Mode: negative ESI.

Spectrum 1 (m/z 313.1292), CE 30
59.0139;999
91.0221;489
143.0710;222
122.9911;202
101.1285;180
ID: The ion is C15H21O7-. This ion alone may not settle the call. RT = 320 s.
Peaks:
m/z 59.0139 C2H3O2-
m/z 143.0710 C7H11O3- (loss of C8H10O4)

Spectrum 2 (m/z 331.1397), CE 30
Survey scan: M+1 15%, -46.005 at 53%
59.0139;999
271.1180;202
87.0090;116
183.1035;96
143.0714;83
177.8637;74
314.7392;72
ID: The ion is C15H23O8-. RT = 320 s.
Peaks:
m/z 59.0139 C2H3O2-
m/z 87.0090 C3H3O3-
m/z 143.0714 C7H11O3- (loss of C8H12O5)
m/z 183.1035 C10H15O3- (loss of C5H8O5)
m/z 271.1180 C13H19O6- (loss of C2H4O2)

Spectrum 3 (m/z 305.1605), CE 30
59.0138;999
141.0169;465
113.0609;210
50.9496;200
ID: The ion is C14H25O7-. This ion alone may not settle the call. RT = 320 s.
Peaks:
m/z 59.0138 C2H3O2-
m/z 113.0609 C6H9O2- (loss of C8H16O5)

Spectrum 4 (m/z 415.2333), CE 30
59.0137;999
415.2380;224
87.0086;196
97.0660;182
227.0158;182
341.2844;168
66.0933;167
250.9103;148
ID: The ion is C21H35O8-. RT = 320 s.
Peaks:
m/z 59.0137 C2H3O2-
m/z 87.0086 C3H3O3-
m/z 97.0660 C6H9O-
m/z 415.2380 precursor

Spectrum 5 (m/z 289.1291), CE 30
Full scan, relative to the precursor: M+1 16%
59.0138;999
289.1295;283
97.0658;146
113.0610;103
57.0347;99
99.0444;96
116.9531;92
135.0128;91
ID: Tentative composition C13H21O7-. RT = 320 s.
Peaks:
m/z 57.0347 C3H5O-
m/z 59.0138 C2H3O2-
m/z 97.0658 C6H9O- (loss of C7H12O6)
m/z 99.0444 C5H7O2- (loss of C8H14O5)
m/z 113.0610 C6H9O2- (loss of C7H12O5)
m/z 289.1295 precursor

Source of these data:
Sample origin: Caenorhabditis elegans
Instrument: Thermo Orbitrap ID-X Tribrid
Study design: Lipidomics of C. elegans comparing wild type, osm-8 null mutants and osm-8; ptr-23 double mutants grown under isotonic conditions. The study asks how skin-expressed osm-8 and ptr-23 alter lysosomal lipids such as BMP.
This injection: medium: NGM plates with OP50, 51 mM NaCl; genotype: wild type; time: day 1 adult; method: negative mode lipidomics, C18; material: whole worms (day 1 adults)
Dataset: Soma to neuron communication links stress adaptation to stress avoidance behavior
